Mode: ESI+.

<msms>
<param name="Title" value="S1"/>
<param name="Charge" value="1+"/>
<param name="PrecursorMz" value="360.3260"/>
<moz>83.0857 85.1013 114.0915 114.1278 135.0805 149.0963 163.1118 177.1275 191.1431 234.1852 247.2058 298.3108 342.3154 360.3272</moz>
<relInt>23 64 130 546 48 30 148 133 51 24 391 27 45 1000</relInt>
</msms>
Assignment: Ion C24H42NO+, likely [M+H]+ of C24H41NO; structure open. Estimated probability 0.73. Retention 583 s.
Peak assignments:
- m/z 360.3272 precursor
- m/z 342.3154 C24H40N+ (loss of H2O)
- m/z 247.2058 C17H27O+
- m/z 234.1852 C15H24NO+
- m/z 191.1431 C13H19O+
- m/z 177.1275 C12H17O+
- m/z 163.1118 C11H15O+
- m/z 149.0963 C10H13O+
- m/z 135.0805 C9H11O+
- m/z 114.1278 C7H16N+
- m/z 114.0915 C6H12NO+
- m/z 85.1013 C6H13+
- m/z 83.0857 C6H11+

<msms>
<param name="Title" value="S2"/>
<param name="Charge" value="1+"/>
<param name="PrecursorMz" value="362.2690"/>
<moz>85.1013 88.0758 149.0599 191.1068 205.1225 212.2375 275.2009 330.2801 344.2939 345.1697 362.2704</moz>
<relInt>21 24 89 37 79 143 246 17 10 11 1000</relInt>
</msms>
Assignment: Ion C22H36NO3+, likely [M+H]+ of C22H35NO3; structure open. Estimated probability 0.83. Retention 529 s.
Peak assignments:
- m/z 362.2704 precursor
- m/z 275.2009 C18H27O2+ (loss of C4H9NO)
- m/z 212.2375 C14H30N+
- m/z 205.1225 C13H17O2+
- m/z 191.1068 C12H15O2+
- m/z 149.0599 C9H9O2+
- m/z 88.0758 C4H10NO+
- m/z 85.1013 C6H13+

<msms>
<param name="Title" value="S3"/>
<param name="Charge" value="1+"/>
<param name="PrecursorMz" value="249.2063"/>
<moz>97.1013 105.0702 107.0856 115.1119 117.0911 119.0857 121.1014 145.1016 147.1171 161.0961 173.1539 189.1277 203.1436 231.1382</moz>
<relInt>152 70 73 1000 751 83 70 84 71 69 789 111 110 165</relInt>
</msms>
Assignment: Ion C13H29O4+, likely [M+H]+ of C13H28O4; structure open. Likely class: Organooxygen compounds. Estimated probability 0.99. Retention 493 s.
Peak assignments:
- m/z 173.1539 C10H21O2+ (loss of C3H8O2)
- m/z 147.1171 C11H15+
- m/z 121.1014 C9H13+
- m/z 119.0857 C9H11+
- m/z 117.0911 C6H13O2+
- m/z 115.1119 C7H15O+
- m/z 107.0856 C8H11+
- m/z 105.0702 C8H9+
- m/z 97.1013 C7H13+

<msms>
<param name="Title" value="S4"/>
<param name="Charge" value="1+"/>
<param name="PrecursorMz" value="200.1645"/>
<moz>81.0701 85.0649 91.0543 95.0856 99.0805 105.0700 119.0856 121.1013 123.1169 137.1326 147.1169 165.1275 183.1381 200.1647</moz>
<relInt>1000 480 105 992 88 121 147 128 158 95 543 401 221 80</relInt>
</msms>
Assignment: The ion is C11H22NO2+. Estimated probability 0.96. Retention 466 s.
Peak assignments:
- m/z 200.1647 precursor
- m/z 183.1381 C11H19O2+ (loss of NH3)
- m/z 165.1275 C11H17O+ (loss of H2O + NH3)
- m/z 147.1169 C11H15+ (loss of 2 H2O + NH3)
- m/z 137.1326 C10H17+ (loss of CH5NO2)
- m/z 123.1169 C9H15+ (loss of C2H7NO2)
- m/z 121.1013 C9H13+ (loss of C2H9NO2)
- m/z 119.0856 C9H11+ (loss of C2H11NO2)
- m/z 105.0700 C8H9+ (loss of C3H13NO2)
- m/z 99.0805 C6H11O+
- m/z 95.0856 C7H11+
- m/z 91.0543 C7H7+
- m/z 85.0649 C5H9O+
- m/z 81.0701 C6H9+

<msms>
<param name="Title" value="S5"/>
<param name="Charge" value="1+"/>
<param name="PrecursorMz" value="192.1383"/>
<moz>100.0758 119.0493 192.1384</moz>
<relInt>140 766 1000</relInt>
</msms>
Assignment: [M+H]+ of C12H17NO: DEET, CCN(CC)C(=O)c1cccc(C)c1. Estimated probability 0.94. Retention 450 s.
Peak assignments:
- m/z 192.1384 precursor
- m/z 119.0493 C8H7O+ from *C(=O)c1cccc(C)c1
- m/z 100.0758 C5H10NO+ from *C(=O)N(CC)CC
Chance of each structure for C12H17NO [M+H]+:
- DEET, CCN(CC)C(=O)c1cccc(C)c1 (0.94)
- other (0.06)

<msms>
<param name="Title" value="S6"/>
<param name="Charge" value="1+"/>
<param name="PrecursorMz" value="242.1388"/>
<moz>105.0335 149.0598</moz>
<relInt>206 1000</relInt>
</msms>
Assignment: The ion is C12H20NO4+. Likely class: Benzene and substituted derivatives. Estimated probability 1.00. Retention 456 s.
Peak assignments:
- m/z 149.0598 C9H9O2+ (loss of C3H11NO2)
- m/z 105.0335 C7H5O+

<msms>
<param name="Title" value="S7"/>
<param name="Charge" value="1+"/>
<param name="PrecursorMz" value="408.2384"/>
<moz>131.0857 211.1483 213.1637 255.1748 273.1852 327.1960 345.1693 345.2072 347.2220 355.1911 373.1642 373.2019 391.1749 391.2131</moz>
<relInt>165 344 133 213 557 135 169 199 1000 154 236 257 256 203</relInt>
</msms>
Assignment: Ion C22H34NO6+, likely [M+NH4]+ of C22H30O6; structure open. Estimated probability 0.98. Retention 449 s.
Peak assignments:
- m/z 391.2131 C22H31O6+ (loss of NH3)
- m/z 373.2019 C22H29O5+ (loss of H2O + NH3)
- m/z 355.1911 C22H27O4+ (loss of 2 H2O + NH3)
- m/z 347.2220 C21H31O4+ (loss of CH3NO2)
- m/z 345.2072 C21H29O4+ (loss of CH5NO2)
- m/z 345.1693 C20H25O5+ (loss of C2H9NO)
- m/z 327.1960 C21H27O3+ (loss of CH7NO3)
- m/z 273.1852 C18H25O2+
- m/z 255.1748 C18H23O+
- m/z 213.1637 C16H21+
- m/z 211.1483 C16H19+
- m/z 131.0857 C10H11+

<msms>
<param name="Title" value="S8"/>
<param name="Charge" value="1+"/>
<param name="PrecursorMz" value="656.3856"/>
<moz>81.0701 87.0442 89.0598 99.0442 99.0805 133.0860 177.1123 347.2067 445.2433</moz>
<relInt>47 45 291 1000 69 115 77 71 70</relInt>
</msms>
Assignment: Ion C30H58NO14+, likely [M+NH4]+ of C30H54O14; structure open. Estimated probability 0.98. Retention 506 s.
Peak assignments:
- m/z 347.2067 C17H31O7+
- m/z 177.1123 C8H17O4+
- m/z 133.0860 C6H13O3+
- m/z 99.0805 C6H11O+
- m/z 99.0442 C5H7O2+
- m/z 89.0598 C4H9O2+
- m/z 87.0442 C4H7O2+
- m/z 81.0701 C6H9+

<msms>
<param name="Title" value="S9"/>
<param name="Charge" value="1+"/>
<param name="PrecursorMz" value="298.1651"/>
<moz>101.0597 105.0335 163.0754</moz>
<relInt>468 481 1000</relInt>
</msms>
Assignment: Ion C15H24NO5+, likely [M+NH4]+ of C15H20O5; structure open. Estimated probability 0.98. Retention 580 s.
Peak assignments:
- m/z 163.0754 C10H11O2+
- m/z 105.0335 C7H5O+
- m/z 101.0597 C5H9O2+

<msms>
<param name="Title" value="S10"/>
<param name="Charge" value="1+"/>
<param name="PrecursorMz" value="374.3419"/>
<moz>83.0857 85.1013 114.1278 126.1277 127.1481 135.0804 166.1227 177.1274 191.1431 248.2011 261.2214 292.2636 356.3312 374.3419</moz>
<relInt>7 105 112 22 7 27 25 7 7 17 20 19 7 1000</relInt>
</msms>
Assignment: Ion C25H44NO+, likely [M+H]+ of C25H43NO; structure open. Likely class: Benzene and substituted derivatives. Estimated probability 0.94. Retention 585 s.
Peak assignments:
- m/z 374.3419 precursor
- m/z 356.3312 C25H42N+ (loss of H2O)
- m/z 292.2636 C19H34NO+ (loss of C6H10)
- m/z 261.2214 C18H29O+
- m/z 248.2011 C16H26NO+
- m/z 191.1431 C13H19O+
- m/z 177.1274 C12H17O+
- m/z 166.1227 C10H16NO+
- m/z 135.0804 C9H11O+
- m/z 127.1481 C9H19+
- m/z 126.1277 C8H16N+
- m/z 114.1278 C7H16N+
- m/z 85.1013 C6H13+
- m/z 83.0857 C6H11+

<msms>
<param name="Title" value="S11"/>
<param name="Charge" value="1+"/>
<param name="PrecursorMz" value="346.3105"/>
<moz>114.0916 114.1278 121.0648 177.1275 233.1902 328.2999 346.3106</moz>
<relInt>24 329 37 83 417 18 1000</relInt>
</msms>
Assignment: Ion C23H40NO+, likely [M+H]+ of C23H39NO; structure open. Estimated probability 0.74. Retention 567 s.
Peak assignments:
- m/z 346.3106 precursor
- m/z 328.2999 C23H38N+ (loss of H2O)
- m/z 233.1902 C16H25O+
- m/z 177.1275 C12H17O+
- m/z 121.0648 C8H9O+
- m/z 114.1278 C7H16N+
- m/z 114.0916 C6H12NO+

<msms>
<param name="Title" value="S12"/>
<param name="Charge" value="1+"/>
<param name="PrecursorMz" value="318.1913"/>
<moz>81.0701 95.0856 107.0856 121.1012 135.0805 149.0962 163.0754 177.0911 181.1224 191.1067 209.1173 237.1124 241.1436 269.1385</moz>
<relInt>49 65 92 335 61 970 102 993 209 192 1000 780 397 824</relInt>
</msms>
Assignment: Ion C15H28NO6+, likely [M+NH4]+ of C15H24O6; structure open. Estimated probability 1.00. Retention 573 s.
Peak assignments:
- m/z 269.1385 C14H21O5+ (loss of CH7NO)
- m/z 241.1436 C13H21O4+ (loss of C2H7NO2)
- m/z 237.1124 C13H17O4+ (loss of C2H11NO2)
- m/z 209.1173 C12H17O3+
- m/z 191.1067 C12H15O2+
- m/z 181.1224 C11H17O2+
- m/z 163.0754 C10H11O2+
- m/z 149.0962 C10H13O+
- m/z 135.0805 C9H11O+
- m/z 121.1012 C9H13+
- m/z 107.0856 C8H11+
- m/z 95.0856 C7H11+
- m/z 81.0701 C6H9+

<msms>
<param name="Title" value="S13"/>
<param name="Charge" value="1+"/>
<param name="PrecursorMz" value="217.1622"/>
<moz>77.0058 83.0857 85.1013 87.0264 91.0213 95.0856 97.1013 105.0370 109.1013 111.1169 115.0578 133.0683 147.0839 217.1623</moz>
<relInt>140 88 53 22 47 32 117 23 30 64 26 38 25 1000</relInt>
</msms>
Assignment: Ion C12H25OS+, likely [M+H]+ of C12H24OS; structure open. Estimated probability 0.98. Retention 565 s.
Peak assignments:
- m/z 217.1623 precursor
- m/z 147.0839 C7H15OS+ (loss of C5H10)
- m/z 133.0683 C6H13OS+ (loss of C6H12)
- m/z 115.0578 C6H11S+
- m/z 111.1169 C8H15+
- m/z 109.1013 C8H13+
- m/z 105.0370 C4H9OS+
- m/z 97.1013 C7H13+
- m/z 95.0856 C7H11+
- m/z 91.0213 C3H7OS+
- m/z 87.0264 C4H7S+
- m/z 85.1013 C6H13+
- m/z 83.0857 C6H11+
- m/z 77.0058 C2H5OS+

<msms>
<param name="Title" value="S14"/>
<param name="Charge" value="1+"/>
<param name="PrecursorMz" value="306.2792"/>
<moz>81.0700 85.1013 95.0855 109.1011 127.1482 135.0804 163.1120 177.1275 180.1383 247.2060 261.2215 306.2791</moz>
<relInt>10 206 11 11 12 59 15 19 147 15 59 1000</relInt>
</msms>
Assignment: Ion C20H36NO+, likely [M+H]+ of C20H35NO; structure open. Estimated probability 0.80. Retention 552 s.
Peak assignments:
- m/z 306.2791 precursor
- m/z 261.2215 C18H29O+ (loss of C2H7N)
- m/z 247.2060 C17H27O+ (loss of C3H9N)
- m/z 180.1383 C11H18NO+
- m/z 177.1275 C12H17O+
- m/z 163.1120 C11H15O+
- m/z 135.0804 C9H11O+
- m/z 127.1482 C9H19+
- m/z 109.1011 C8H13+
- m/z 95.0855 C7H11+
- m/z 85.1013 C6H13+
- m/z 81.0700 C6H9+

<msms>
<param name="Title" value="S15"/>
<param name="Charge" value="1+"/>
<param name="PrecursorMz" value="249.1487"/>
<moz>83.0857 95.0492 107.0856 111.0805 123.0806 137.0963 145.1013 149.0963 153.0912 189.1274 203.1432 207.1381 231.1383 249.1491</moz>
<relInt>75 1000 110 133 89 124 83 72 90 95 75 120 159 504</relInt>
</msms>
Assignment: The ion is C15H21O3+. Estimated probability 1.00. Retention 468 s.
Peak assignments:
- m/z 249.1491 precursor
- m/z 231.1383 C15H19O2+ (loss of H2O)
- m/z 207.1381 C13H19O2+ (loss of C2H2O)
- m/z 203.1432 C14H19O+ (loss of CH2O2)
- m/z 189.1274 C13H17O+ (loss of C2H4O2)
- m/z 153.0912 C9H13O2+ (loss of C6H8O)
- m/z 149.0963 C10H13O+
- m/z 145.1013 C11H13+
- m/z 137.0963 C9H13O+
- m/z 123.0806 C8H11O+
- m/z 111.0805 C7H11O+
- m/z 107.0856 C8H11+
- m/z 95.0492 C6H7O+
- m/z 83.0857 C6H11+

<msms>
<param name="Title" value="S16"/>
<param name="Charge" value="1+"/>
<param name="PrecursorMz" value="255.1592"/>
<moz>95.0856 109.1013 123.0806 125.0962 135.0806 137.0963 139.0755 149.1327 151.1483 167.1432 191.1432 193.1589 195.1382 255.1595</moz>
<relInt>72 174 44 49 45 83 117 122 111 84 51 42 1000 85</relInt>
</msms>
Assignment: The ion is C14H23O4+. Estimated probability 0.99. Retention 516 s.
Peak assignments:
- m/z 255.1595 precursor
- m/z 195.1382 C12H19O2+ (loss of C2H4O2)
- m/z 193.1589 C13H21O+ (loss of CH2O3)
- m/z 191.1432 C13H19O+ (loss of CH2O2 + H2O)
- m/z 167.1432 C11H19O+ (loss of C3H4O3)
- m/z 151.1483 C11H19+
- m/z 149.1327 C11H17+
- m/z 139.0755 C8H11O2+
- m/z 137.0963 C9H13O+
- m/z 135.0806 C9H11O+
- m/z 125.0962 C8H13O+
- m/z 123.0806 C8H11O+
- m/z 109.1013 C8H13+
- m/z 95.0856 C7H11+

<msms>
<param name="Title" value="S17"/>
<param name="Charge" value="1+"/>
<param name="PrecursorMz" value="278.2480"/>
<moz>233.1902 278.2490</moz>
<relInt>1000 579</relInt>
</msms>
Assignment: The ion is C18H32NO+. Estimated probability 1.00. Retention 491 s.
Peak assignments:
- m/z 278.2490 precursor
- m/z 233.1902 C16H25O+ (loss of C2H7N)

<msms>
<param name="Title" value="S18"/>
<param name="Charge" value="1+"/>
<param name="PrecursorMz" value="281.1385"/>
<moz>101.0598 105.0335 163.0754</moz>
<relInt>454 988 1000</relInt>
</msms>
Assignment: Ion C15H21O5+, likely [M+H]+ of C15H20O5; structure open. Estimated probability 0.98. Retention 575 s.
Peak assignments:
- m/z 163.0754 C10H11O2+
- m/z 105.0335 C7H5O+
- m/z 101.0598 C5H9O2+

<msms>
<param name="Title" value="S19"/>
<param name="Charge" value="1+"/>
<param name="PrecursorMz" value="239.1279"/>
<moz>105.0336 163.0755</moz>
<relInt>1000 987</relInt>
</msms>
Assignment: Ion C13H19O4+, likely [M+H]+ of C13H18O4; structure open. Estimated probability 0.97. Retention 457 s.
Peak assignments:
- m/z 163.0755 C10H11O2+ (loss of C3H8O2)
- m/z 105.0336 C7H5O+

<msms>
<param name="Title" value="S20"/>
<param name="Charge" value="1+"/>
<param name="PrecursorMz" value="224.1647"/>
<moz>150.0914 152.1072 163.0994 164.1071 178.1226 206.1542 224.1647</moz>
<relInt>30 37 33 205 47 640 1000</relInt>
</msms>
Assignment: Ion C13H22NO2+, likely [M+H]+ of C13H21NO2; structure open. Estimated probability 0.85. Retention 489 s.
Peak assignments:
- m/z 224.1647 precursor
- m/z 206.1542 C13H20NO+ (loss of H2O)
- m/z 178.1226 C11H16NO+ (loss of C2H6O)
- m/z 164.1071 C10H14NO+ (loss of C3H8O)
- m/z 152.1072 C9H14NO+ (loss of C4H8O)
- m/z 150.0914 C9H12NO+ (loss of C4H10O)

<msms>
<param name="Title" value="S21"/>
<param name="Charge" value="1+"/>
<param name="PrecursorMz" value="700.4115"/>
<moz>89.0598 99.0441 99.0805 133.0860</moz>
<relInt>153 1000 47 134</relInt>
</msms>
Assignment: Ion C32H62NO15+, likely [M+NH4]+ of C32H58O15; structure open. Likely class: Carboxylic acids and derivatives. Estimated probability 0.99. Retention 509 s.
Peak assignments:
- m/z 133.0860 C6H13O3+
- m/z 99.0805 C6H11O+
- m/z 99.0441 C5H7O2+
- m/z 89.0598 C4H9O2+

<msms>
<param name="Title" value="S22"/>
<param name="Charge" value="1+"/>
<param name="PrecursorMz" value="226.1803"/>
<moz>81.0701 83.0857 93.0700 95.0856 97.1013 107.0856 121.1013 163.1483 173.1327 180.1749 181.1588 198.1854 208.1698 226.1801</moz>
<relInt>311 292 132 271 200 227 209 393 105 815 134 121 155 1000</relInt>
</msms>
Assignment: Level 3: related to the [M+H-H2O]+ ion of Brassylic acid, O=C(O)CCCCCCCCCCCC(=O)O, with +HN -O (-0.9840 Da). That gives C13H24NO2+. Likely change: O replaced by NH (such as acid to amide). The link is tentative. Retention 445 s.
Peak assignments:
- m/z 226.1801 precursor
- m/z 208.1698 C13H22NO+ (loss of H2O)
- m/z 181.1588 C12H21O+ (loss of CH3NO)
- m/z 180.1749 C12H22N+ (loss of CH2O2)
- m/z 173.1327 C13H17+ (loss of 2 H2O + NH3)
- m/z 163.1483 C12H19+ (loss of CH5NO2)
- m/z 121.1013 C9H13+
- m/z 107.0856 C8H11+
- m/z 97.1013 C7H13+
- m/z 95.0856 C7H11+
- m/z 93.0700 C7H9+
- m/z 83.0857 C6H11+
- m/z 81.0701 C6H9+

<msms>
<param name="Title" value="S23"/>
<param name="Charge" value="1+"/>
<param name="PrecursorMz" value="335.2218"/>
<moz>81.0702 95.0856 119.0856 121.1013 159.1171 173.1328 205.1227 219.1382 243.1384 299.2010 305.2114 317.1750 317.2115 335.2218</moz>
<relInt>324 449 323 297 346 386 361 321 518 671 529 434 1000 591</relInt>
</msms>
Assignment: The ion is C20H31O4+. Estimated probability 1.00. Retention 472 s.
Peak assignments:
- m/z 335.2218 precursor
- m/z 317.2115 C20H29O3+ (loss of H2O)
- m/z 305.2114 C19H29O3+ (loss of CH2O)
- m/z 299.2010 C20H27O2+ (loss of 2 H2O)
- m/z 219.1382 C14H19O2+
- m/z 205.1227 C13H17O2+
- m/z 173.1328 C13H17+
- m/z 159.1171 C12H15+
- m/z 121.1013 C9H13+
- m/z 119.0856 C9H11+
- m/z 95.0856 C7H11+
- m/z 81.0702 C6H9+

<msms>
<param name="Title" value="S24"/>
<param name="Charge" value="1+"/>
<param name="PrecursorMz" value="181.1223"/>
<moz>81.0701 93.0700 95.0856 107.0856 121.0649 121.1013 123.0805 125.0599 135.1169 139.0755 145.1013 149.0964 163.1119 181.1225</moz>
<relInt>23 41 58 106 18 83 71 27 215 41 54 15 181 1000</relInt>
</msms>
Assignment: [M+H]+ of Dihydroactinidiolide (C11H16O2); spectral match. CC1(C)CCCC2(C)OC(=O)C=C12 No standard was run, so an isomer is possible. Retention 479 s.
Peak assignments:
- m/z 181.1225 precursor
- m/z 163.1119 C11H15O+ (loss of H2O)
- m/z 145.1013 C11H13+ (loss of 2 H2O)
- m/z 139.0755 C8H11O2+ (loss of C3H6)
- m/z 135.1169 C10H15+ (loss of CH2O2)
- m/z 125.0599 C7H9O2+ (loss of C4H8)
- m/z 123.0805 C8H11O+ (loss of C3H6O)
- m/z 121.1013 C9H13+ (loss of C2H4O2)
- m/z 121.0649 C8H9O+ (loss of C3H8O)
- m/z 107.0856 C8H11+ (loss of C3H6O2)
- m/z 95.0856 C7H11+ (loss of C4H6O2)
- m/z 93.0700 C7H9+ (loss of C4H8O2)
- m/z 81.0701 C6H9+

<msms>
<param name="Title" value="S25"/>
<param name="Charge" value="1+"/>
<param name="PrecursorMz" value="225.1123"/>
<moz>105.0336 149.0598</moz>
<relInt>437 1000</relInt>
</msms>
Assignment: Ion C12H17O4+, likely [M+H]+ of C12H16O4; structure open. Likely class: Benzene and substituted derivatives. Estimated probability 1.00. Retention 458 s.
Peak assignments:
- m/z 149.0598 C9H9O2+ (loss of C3H8O2)
- m/z 105.0336 C7H5O+
Chance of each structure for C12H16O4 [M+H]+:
- 2-(2-methoxyethoxy)ethyl benzoate, COCCOCCOC(=O)c1ccccc1 (0.48)
- other (0.52)

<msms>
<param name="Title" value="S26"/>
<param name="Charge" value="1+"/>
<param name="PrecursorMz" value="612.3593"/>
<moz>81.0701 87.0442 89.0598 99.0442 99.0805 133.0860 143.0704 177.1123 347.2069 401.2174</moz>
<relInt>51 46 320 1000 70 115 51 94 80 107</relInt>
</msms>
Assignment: Ion C28H54NO13+, likely [M+NH4]+ of C28H50O13; structure open. Estimated probability 0.97. Retention 506 s.
Peak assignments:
- m/z 347.2069 C17H31O7+
- m/z 177.1123 C8H17O4+
- m/z 143.0704 C7H11O3+
- m/z 133.0860 C6H13O3+
- m/z 99.0805 C6H11O+
- m/z 99.0442 C5H7O2+
- m/z 89.0598 C4H9O2+
- m/z 87.0442 C4H7O2+
- m/z 81.0701 C6H9+

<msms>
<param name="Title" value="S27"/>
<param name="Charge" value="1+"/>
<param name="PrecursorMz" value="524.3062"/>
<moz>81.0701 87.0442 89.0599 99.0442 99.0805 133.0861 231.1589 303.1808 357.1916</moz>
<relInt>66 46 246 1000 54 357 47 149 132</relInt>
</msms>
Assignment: Ion C24H46NO11+, likely [M+NH4]+ of C24H42O11; structure open. Estimated probability 0.99. Retention 503 s.
Peak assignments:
- m/z 303.1808 C15H27O6+
- m/z 231.1589 C12H23O4+
- m/z 133.0861 C6H13O3+
- m/z 99.0805 C6H11O+
- m/z 99.0442 C5H7O2+
- m/z 89.0599 C4H9O2+
- m/z 87.0442 C4H7O2+
- m/z 81.0701 C6H9+

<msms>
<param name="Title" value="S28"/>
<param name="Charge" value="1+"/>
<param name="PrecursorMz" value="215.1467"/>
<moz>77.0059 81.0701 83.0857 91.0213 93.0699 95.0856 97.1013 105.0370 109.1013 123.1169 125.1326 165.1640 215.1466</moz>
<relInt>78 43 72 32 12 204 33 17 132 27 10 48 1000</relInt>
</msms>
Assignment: Ion C12H23OS+, likely [M+H]+ of C12H22OS; structure open. Estimated probability 0.92. Retention 486 s.
Peak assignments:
- m/z 215.1466 precursor
- m/z 165.1640 C12H21+ (loss of H2OS)
- m/z 125.1326 C9H17+ (loss of C3H6OS)
- m/z 123.1169 C9H15+ (loss of C3H8OS)
- m/z 109.1013 C8H13+
- m/z 105.0370 C4H9OS+
- m/z 97.1013 C7H13+
- m/z 95.0856 C7H11+
- m/z 93.0699 C7H9+
- m/z 91.0213 C3H7OS+
- m/z 83.0857 C6H11+
- m/z 81.0701 C6H9+
- m/z 77.0059 C2H5OS+

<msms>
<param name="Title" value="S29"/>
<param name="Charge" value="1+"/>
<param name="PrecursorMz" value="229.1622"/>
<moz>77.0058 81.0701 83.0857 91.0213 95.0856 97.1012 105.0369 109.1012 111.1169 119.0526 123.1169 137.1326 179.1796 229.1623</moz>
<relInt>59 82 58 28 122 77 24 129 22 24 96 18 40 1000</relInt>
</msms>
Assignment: Ion C13H25OS+, likely [M+H]+ of C13H24OS; structure open. Estimated probability 0.92. Retention 563 s.
Peak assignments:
- m/z 229.1623 precursor
- m/z 179.1796 C13H23+ (loss of H2OS)
- m/z 137.1326 C10H17+ (loss of C3H8OS)
- m/z 123.1169 C9H15+
- m/z 119.0526 C5H11OS+
- m/z 111.1169 C8H15+
- m/z 109.1012 C8H13+
- m/z 105.0369 C4H9OS+
- m/z 97.1012 C7H13+
- m/z 95.0856 C7H11+
- m/z 91.0213 C3H7OS+
- m/z 83.0857 C6H11+
- m/z 81.0701 C6H9+
- m/z 77.0058 C2H5OS+

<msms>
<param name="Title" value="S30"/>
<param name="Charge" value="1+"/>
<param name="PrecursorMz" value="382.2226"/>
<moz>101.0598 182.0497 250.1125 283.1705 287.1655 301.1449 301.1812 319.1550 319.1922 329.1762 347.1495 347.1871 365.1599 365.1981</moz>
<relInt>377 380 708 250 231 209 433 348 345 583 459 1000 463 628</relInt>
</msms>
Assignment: Ion C20H32NO6+, likely [M+NH4]+ of C20H28O6; structure open. Estimated probability 0.96. Retention 443 s.
Peak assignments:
- m/z 347.1871 C20H27O5+ (loss of H2O + NH3)
- m/z 329.1762 C20H25O4+ (loss of 2 H2O + NH3)
- m/z 319.1550 C18H23O5+ (loss of C2H9NO)
- m/z 301.1812 C19H25O3+ (loss of CH7NO3)
- m/z 301.1449 C18H21O4+ (loss of C2H11NO2)
- m/z 287.1655 C18H23O3+ (loss of C2H9NO3)
- m/z 283.1705 C19H23O2+ (loss of CH9NO4)
- m/z 101.0598 C5H9O2+

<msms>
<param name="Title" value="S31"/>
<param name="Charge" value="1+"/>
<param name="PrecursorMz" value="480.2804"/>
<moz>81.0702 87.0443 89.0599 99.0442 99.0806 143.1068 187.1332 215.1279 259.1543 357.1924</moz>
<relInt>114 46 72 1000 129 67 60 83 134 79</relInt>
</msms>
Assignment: Ion C22H42NO10+, likely [M+NH4]+ of C22H38O10; structure open. Estimated probability 0.97. Retention 498 s.
Peak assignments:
- m/z 259.1543 C13H23O5+
- m/z 215.1279 C11H19O4+
- m/z 187.1332 C10H19O3+
- m/z 143.1068 C8H15O2+
- m/z 99.0806 C6H11O+
- m/z 99.0442 C5H7O2+
- m/z 89.0599 C4H9O2+
- m/z 87.0443 C4H7O2+
- m/z 81.0702 C6H9+

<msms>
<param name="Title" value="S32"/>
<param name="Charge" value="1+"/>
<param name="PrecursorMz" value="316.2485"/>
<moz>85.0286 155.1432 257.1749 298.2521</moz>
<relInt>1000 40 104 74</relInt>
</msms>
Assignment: acylcarnitine; CAR 10:0; C17H33NO4; [M+H]+. Retention 473 s.
Peak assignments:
- m/z 257.1749 C14H25O4+ (loss of C3H9N)
- m/z 155.1432 C10H19O+
- m/z 85.0286 C4H5O2+

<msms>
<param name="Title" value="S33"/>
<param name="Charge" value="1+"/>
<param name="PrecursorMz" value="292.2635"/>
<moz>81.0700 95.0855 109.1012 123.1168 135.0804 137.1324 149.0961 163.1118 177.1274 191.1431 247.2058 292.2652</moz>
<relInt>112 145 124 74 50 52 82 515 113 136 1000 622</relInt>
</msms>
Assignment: The ion is C19H34NO+. Estimated probability 1.00. Retention 536 s.
Peak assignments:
- m/z 292.2652 precursor
- m/z 247.2058 C17H27O+ (loss of C2H7N)
- m/z 191.1431 C13H19O+
- m/z 177.1274 C12H17O+
- m/z 163.1118 C11H15O+
- m/z 149.0961 C10H13O+
- m/z 137.1324 C10H17+
- m/z 135.0804 C9H11O+
- m/z 123.1168 C9H15+
- m/z 109.1012 C8H13+
- m/z 95.0855 C7H11+
- m/z 81.0700 C6H9+

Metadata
Source given for the study: environmental samples
Mass spectrometer: Q Exactive
Preparation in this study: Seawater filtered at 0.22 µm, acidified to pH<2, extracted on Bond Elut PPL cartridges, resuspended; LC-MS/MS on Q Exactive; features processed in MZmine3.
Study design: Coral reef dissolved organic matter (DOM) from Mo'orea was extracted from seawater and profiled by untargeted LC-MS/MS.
Material: seawater DOM (PPL extract)
Method: Q Exactive LC-MS/MS, PPL extract
Setting: coral reef, Mo'orea
Data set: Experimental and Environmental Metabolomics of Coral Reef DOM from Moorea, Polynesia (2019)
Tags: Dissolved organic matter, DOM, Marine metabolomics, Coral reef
